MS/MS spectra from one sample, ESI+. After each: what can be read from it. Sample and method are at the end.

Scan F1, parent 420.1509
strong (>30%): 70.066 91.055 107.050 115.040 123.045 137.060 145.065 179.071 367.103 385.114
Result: The ion is C17H26NO11+. Elutes at 7.5 min.
Fragment ions: 91.055 C7H7+; 107.050 C7H7O+; 115.040 C5H7O3+; 123.045 C7H7O2+; 137.060 C8H9O2+; 145.065 C10H9O+; 179.071 C10H11O3+; 385.114 C17H21O10+ loss of H2O + NH3

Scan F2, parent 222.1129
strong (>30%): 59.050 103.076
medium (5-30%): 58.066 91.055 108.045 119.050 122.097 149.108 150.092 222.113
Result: The ion is C12H16NO3+. Elutes at 7.6 min.
Fragment ions: 58.066 C3H8N+; 59.050 C3H7O+; 91.055 C7H7+; 103.076 C5H11O2+; 108.045 C6H6NO+; 119.050 C8H7O+; 122.097 C8H12N+; 150.092 C9H12NO+ loss of C3H4O2; 222.113 precursor

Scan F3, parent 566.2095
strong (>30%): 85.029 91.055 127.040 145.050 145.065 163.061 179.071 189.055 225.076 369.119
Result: Ion C23H36NO15+, likely [M+NH4]+ of C23H32O15; structure open. Elutes at 7.7 min.
Fragment ions: 85.029 C4H5O2+; 91.055 C7H7+; 127.040 C6H7O3+; 145.050 C6H9O4+; 145.065 C10H9O+; 163.061 C6H11O5+; 179.071 C10H11O3+; 189.055 C11H9O3+; 225.076 C11H13O5+; 369.119 C17H21O9+

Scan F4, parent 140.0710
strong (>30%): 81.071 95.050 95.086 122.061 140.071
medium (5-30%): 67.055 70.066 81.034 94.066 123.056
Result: The ion is C7H10NO2+. Elutes at 7.8 min.
Fragment ions: 67.055 C5H7+ loss of C2H3NO2; 70.066 C4H8N+ loss of C3H2O2; 81.034 C5H5O+ loss of C2H5NO; 81.071 C6H9+ loss of CHNO2; 94.066 C6H8N+ loss of CH2O2; 95.050 C6H7O+ loss of CH3NO; 122.061 C7H8NO+ loss of H2O; 140.071 precursor

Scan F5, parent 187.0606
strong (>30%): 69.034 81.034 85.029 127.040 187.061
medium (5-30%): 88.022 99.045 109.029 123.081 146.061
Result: The ion is C8H11O5+. May be an in-source fragment. Elutes at 7.8 min.
Fragment ions: 69.034 C4H5O+; 81.034 C5H5O+; 85.029 C4H5O2+; 99.045 C5H7O2+ loss of C3H4O3; 109.029 C6H5O2+ loss of C2H6O3; 127.040 C6H7O3+ loss of C2H4O2; 187.061 precursor

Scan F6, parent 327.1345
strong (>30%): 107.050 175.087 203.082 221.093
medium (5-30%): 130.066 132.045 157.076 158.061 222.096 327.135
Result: Ion C18H19N2O4+, likely [M+H]+ of C18H18N2O4; structure open. Elutes at 7.8 min.
Fragment ions: 107.050 C7H7O+; 130.066 C9H8N+; 132.045 C8H6NO+; 157.076 C10H9N2+; 158.061 C10H8NO+; 175.087 C10H11N2O+; 203.082 C11H11N2O2+; 221.093 C11H13N2O3+; 327.135 precursor

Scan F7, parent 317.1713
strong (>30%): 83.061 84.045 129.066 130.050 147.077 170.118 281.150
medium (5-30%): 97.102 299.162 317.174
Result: Ion C14H25N2O6+, likely [M+H]+ of C14H24N2O6; structure open. Elutes at 7.8 min.
Chance of each structure for C14H24N2O6 [M+H]+: NC(=O)CCC(NC(=O)CCCCCCCC(=O)O)C(=O)O (in silico): 0.20; something else: 0.80
Fragment ions: 83.061 C4H7N2+; 84.045 C4H6NO+; 97.102 C7H13+; 129.066 C5H9N2O2+; 130.050 C5H8NO3+; 147.077 C5H11N2O3+; 170.118 C9H16NO2+; 281.150 C14H21N2O4+ loss of 2 H2O; 299.162 C14H23N2O5+ loss of H2O; 317.174 precursor

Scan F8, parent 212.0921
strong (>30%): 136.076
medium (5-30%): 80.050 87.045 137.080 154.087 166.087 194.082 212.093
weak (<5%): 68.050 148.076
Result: Ion C10H14NO4+, likely [M+H]+ of C10H13NO4; structure open. Elutes at 7.8 min.
Chance of each structure for C10H13NO4 [M+H]+: 4-[2-(2-hydroxyacetyl)pyrrol-1-yl]butanoic acid, O=C(O)CCCn1cccc1C(=O)CO: 0.42; 4-[2-formyl-5-(hydroxymethyl)pyrrol-1-yl]butanoic acid, O=Cc1ccc(CO)n1CCCC(=O)O: 0.05; something else: 0.53
Fragment ions: 80.050 C5H6N+; 87.045 C4H7O2+; 136.076 C8H10NO+ loss of C2H4O3; 148.076 C9H10NO+ loss of CH2O2 + H2O; 154.087 C8H12NO2+ loss of C2H2O2; 166.087 C9H12NO2+ loss of CH2O2; 194.082 C10H12NO3+ loss of H2O; 212.093 precursor

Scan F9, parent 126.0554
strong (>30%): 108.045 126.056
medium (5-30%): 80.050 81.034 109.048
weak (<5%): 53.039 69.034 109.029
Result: The ion is C6H8NO2+. Elutes at 7.8 min.
Fragment ions: 69.034 C4H5O+ loss of C2H3NO; 80.050 C5H6N+ loss of CH2O2; 81.034 C5H5O+ loss of CH3NO; 108.045 C6H6NO+ loss of H2O; 109.029 C6H5O2+ loss of NH3; 126.056 precursor

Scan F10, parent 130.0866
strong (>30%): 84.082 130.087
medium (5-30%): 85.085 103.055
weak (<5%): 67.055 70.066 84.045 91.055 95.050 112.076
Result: The ion is C6H12NO2+. Elutes at 7.8 min.
Fragment ions: 84.082 C5H10N+ loss of CH2O2; 130.087 precursor

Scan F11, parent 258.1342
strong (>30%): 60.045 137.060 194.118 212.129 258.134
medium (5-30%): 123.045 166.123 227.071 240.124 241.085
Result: The ion is C12H20NO5+. Elutes at 7.8 min.
Chance of each structure for C12H21NO6 [M+H-H2O]+: O=C(O)CCCCCCCC(=O)NC(CO)C(=O)O (in silico): 0.21; something else: 0.79
Fragment ions: 60.045 C2H6NO+; 123.045 C7H7O2+; 137.060 C8H9O2+; 166.123 C10H16NO+ loss of C2H4O4; 194.118 C11H16NO2+ loss of CH2O2 + H2O; 212.129 C11H18NO3+ loss of CH2O2; 240.124 C12H18NO4+ loss of H2O; 258.134 precursor

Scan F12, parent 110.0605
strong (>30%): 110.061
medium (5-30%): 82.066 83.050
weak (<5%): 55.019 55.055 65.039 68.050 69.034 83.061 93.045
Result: The ion is C6H8NO+. Elutes at 7.9 min.
Fragment ions: 55.019 C3H3O+ loss of C3H5N; 55.055 C4H7+ loss of C2HNO; 65.039 C5H5+ loss of CH3NO; 68.050 C4H6N+ loss of C2H2O; 69.034 C4H5O+ loss of C2H3N; 82.066 C5H8N+ loss of CO; 83.050 C5H7O+ loss of HCN; 110.061 precursor

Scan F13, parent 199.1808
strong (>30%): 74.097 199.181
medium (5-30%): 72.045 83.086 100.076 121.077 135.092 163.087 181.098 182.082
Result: Ion C11H23N2O+, likely [M+H]+ of C11H22N2O; structure open. Likely class: Organic carbonic acids and derivatives. Elutes at 7.9 min.
Chance of each structure for C11H22N2O [M+H]+: 3-cyclohexyl-1,1-diethylurea, CCN(CC)C(=O)NC1CCCCC1: 0.16; 3-(cyclopentylmethyl)-1,1-diethylurea, CCN(CC)C(=O)NCC1CCCC1: 0.05; something else: 0.79
Fragment ions: 72.045 C3H6NO+; 74.097 C4H12N+; 83.086 C6H11+; 100.076 C5H10NO+ loss of C6H13N; 199.181 precursor

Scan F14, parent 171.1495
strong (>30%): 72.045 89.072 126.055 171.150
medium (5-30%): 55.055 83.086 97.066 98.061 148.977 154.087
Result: Ion C9H19N2O+, likely [M+H]+ of C9H18N2O; structure open. Elutes at 8.0 min.
Chance of each structure for C9H18N2O [M+H]+: 3-Cyclohexyl-1,1-dimethylurea, CN(C)C(=O)NC1CCCCC1: 0.20; something else: 0.80
Fragment ions: 55.055 C4H7+; 72.045 C3H6NO+ loss of C6H13N; 83.086 C6H11+ loss of C3H8N2O; 89.072 C3H9N2O+ loss of C6H10; 97.066 C6H9O+ loss of C3H10N2; 98.061 C5H8NO+ loss of C4H11N; 171.150 precursor

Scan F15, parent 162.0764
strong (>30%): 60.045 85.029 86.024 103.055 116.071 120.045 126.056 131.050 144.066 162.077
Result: The ion is C6H12NO4+. Elutes at 8.0 min.
Chance of each structure: 2-amino-3,4,5,6-tetrahydroxyhexanal, NC(C=O)C(O)C(O)C(O)CO as [M+H-H2O]+: 0.11; Glucosamine, NC1C(O)OC(CO)C(O)C1O as [M+H-H2O]+: 0.05; 3-amino-2,3-dideoxy-scyllo-inosose, NC1CC(=O)C(O)C(O)C1O as [M+H]+: 0.03; something else: 0.81
Fragment ions: 60.045 C2H6NO+; 85.029 C4H5O2+ loss of C2H7NO2; 86.024 C3H4NO2+ loss of C3H8O2; 116.071 C5H10NO2+ loss of CH2O2; 126.056 C6H8NO2+ loss of 2 H2O; 144.066 C6H10NO3+ loss of H2O; 162.077 precursor

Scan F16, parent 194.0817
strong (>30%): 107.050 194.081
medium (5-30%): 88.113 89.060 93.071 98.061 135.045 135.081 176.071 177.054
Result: The ion is C10H12NO3+. Elutes at 8.1 min.
Fragment ions: 89.060 C4H9O2+; 93.071 C7H9+; 98.061 C5H8NO+ loss of C5H4O2; 107.050 C7H7O+ loss of C3H5NO2; 135.045 C8H7O2+ loss of C2H5NO; 135.081 C9H11O+ loss of CHNO2; 176.071 C10H10NO2+ loss of H2O; 194.081 precursor

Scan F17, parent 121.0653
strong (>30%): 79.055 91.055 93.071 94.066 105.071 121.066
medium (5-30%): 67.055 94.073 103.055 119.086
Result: The ion is C8H9O+. Elutes at 8.1 min.
Fragment ions: 67.055 C5H7+ loss of C3H2O; 79.055 C6H7+ loss of C2H2O; 91.055 C7H7+ loss of CH2O; 93.071 C7H9+ loss of CO; 103.055 C8H7+ loss of H2O; 121.066 precursor

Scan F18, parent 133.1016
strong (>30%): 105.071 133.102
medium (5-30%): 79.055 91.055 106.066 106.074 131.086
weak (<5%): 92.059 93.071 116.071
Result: The ion is C10H13+. Likely class: Benzene and substituted derivatives. Elutes at 8.1 min.
Fragment ions: 79.055 C6H7+ loss of C4H6; 91.055 C7H7+ loss of C3H6; 93.071 C7H9+ loss of C3H4; 105.071 C8H9+ loss of C2H4; 133.102 precursor

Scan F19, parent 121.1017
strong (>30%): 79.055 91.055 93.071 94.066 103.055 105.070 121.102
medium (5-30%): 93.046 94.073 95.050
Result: The ion is C9H13+. Elutes at 8.2 min.
Fragment ions: 79.055 C6H7+ loss of C3H6; 91.055 C7H7+ loss of C2H6; 93.071 C7H9+ loss of C2H4; 105.070 C8H9+ loss of CH4; 121.102 precursor

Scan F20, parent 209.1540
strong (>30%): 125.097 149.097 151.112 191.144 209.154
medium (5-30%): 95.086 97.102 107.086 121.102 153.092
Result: The ion is C13H21O2+. May be an in-source fragment. Elutes at 8.3 min.
Fragment ions: 95.086 C7H11+; 97.102 C7H13+; 107.086 C8H11+; 121.102 C9H13+ loss of C4H8O2; 125.097 C8H13O+ loss of C5H8O; 149.097 C10H13O+ loss of C3H8O; 151.112 C10H15O+ loss of C3H6O; 153.092 C9H13O2+ loss of C4H8; 191.144 C13H19O+ loss of H2O; 209.154 precursor

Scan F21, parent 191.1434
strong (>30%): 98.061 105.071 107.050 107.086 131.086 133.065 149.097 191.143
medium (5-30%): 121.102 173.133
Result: The ion is C13H19O+. Elutes at 8.3 min.
Fragment ions: 105.071 C8H9+ loss of C5H10O; 107.050 C7H7O+ loss of C6H12; 107.086 C8H11+ loss of C5H8O; 121.102 C9H13+ loss of C4H6O; 131.086 C10H11+ loss of C3H8O; 133.065 C9H9O+ loss of C4H10; 149.097 C10H13O+ loss of C3H6; 173.133 C13H17+ loss of H2O; 191.143 precursor

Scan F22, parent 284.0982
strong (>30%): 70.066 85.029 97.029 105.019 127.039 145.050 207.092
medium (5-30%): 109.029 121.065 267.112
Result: The ion is C9H18NO9+. Elutes at 8.3 min.
Fragment ions: 85.029 C4H5O2+; 97.029 C5H5O2+; 105.019 C3H5O4+; 109.029 C6H5O2+; 121.065 C8H9O+; 127.039 C6H7O3+; 145.050 C6H9O4+

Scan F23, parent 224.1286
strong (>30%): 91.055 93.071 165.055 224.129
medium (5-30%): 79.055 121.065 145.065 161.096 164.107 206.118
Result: The ion is C12H18NO3+. Elutes at 8.4 min.
Fragment ions: 79.055 C6H7+; 91.055 C7H7+; 93.071 C7H9+; 121.065 C8H9O+; 145.065 C10H9O+ loss of C2H9NO2; 161.096 C11H13O+ loss of CH5NO2; 164.107 C10H14NO+ loss of C2H4O2; 165.055 C9H9O3+ loss of C3H9N; 206.118 C12H16NO2+ loss of H2O; 224.129 precursor

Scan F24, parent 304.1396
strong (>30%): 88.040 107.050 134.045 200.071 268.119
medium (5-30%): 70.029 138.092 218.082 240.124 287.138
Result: The ion is C13H22NO7+. Likely class: Carboxylic acids and derivatives. Elutes at 8.4 min.
Fragment ions: 70.029 C3H4NO+; 88.040 C3H6NO2+; 107.050 C7H7O+; 134.045 C4H8NO4+; 138.092 C8H12NO+; 200.071 C12H10NO2+; 218.082 C12H12NO3+ loss of CH10O4; 240.124 C12H18NO4+ loss of CH2O2 + H2O; 268.119 C13H18NO5+ loss of 2 H2O; 287.138 C13H21NO6+•

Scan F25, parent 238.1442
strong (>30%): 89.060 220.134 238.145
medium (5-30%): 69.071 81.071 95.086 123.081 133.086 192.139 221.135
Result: Ion C13H20NO3+, likely [M+H]+ of C13H19NO3; structure open. Elutes at 8.4 min.
Fragment ions: 69.071 C5H9+; 81.071 C6H9+; 95.086 C7H11+; 123.081 C8H11O+; 192.139 C12H18NO+ loss of CH2O2; 220.134 C13H18NO2+ loss of H2O; 238.145 precursor

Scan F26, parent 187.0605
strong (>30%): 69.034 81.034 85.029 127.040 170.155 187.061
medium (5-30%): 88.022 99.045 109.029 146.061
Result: The ion is C8H11O5+. Elutes at 8.5 min.
Chance of each structure for C8H12O6 [M+H-H2O]+: CC(=O)OC1C(O)C2COC(O2)C1O: 0.13; CC(=O)OC1C2OCC(O2)C(O)C1O: 0.12; something else: 0.75
Fragment ions: 69.034 C4H5O+; 81.034 C5H5O+; 85.029 C4H5O2+; 99.045 C5H7O2+ loss of C3H4O3; 109.029 C6H5O2+ loss of C2H6O3; 127.040 C6H7O3+ loss of C2H4O2; 187.061 precursor

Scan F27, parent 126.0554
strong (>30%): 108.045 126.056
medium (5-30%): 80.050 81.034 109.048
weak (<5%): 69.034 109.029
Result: The ion is C6H8NO2+. Elutes at 8.6 min.
Fragment ions: 69.034 C4H5O+ loss of C2H3NO; 80.050 C5H6N+ loss of CH2O2; 81.034 C5H5O+ loss of CH3NO; 108.045 C6H6NO+ loss of H2O; 109.029 C6H5O2+ loss of NH3; 126.056 precursor

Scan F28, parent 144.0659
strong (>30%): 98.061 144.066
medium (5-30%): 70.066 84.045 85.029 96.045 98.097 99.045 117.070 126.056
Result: The ion is C6H10NO3+. Elutes at 8.6 min.
Fragment ions: 70.066 C4H8N+ loss of C2H2O3; 84.045 C4H6NO+ loss of C2H4O2; 85.029 C4H5O2+ loss of C2H5NO; 96.045 C5H6NO+ loss of CH4O2; 98.061 C5H8NO+ loss of CH2O2; 99.045 C5H7O2+ loss of CH3NO; 126.056 C6H8NO2+ loss of H2O; 144.066 precursor

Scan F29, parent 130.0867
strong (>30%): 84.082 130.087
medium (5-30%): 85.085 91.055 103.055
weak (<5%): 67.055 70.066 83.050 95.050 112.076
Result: Ion C6H12NO2+, likely [M+H]+ of C6H11NO2; structure open. Elutes at 8.6 min.
Fragment ions: 67.055 C5H7+ loss of CH5NO2; 84.082 C5H10N+ loss of CH2O2; 95.050 C6H7O+ loss of H2O + NH3; 130.087 precursor

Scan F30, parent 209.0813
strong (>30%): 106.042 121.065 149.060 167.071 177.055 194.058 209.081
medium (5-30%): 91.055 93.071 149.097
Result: The ion is C11H13O4+. Elutes at 8.6 min.
Fragment ions: 91.055 C7H7+; 93.071 C7H9+; 106.042 C7H6O+•; 121.065 C8H9O+ loss of C3H4O3; 149.060 C9H9O2+ loss of C2H4O2; 167.071 C9H11O3+ loss of C2H2O; 177.055 C10H9O3+ loss of CH4O; 194.058 C10H10O4+•; 209.081 precursor

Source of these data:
Organism or sample type: Cyrtopodium glutiniferum
Mass spectrometer: Q Exactive Plus
Preparation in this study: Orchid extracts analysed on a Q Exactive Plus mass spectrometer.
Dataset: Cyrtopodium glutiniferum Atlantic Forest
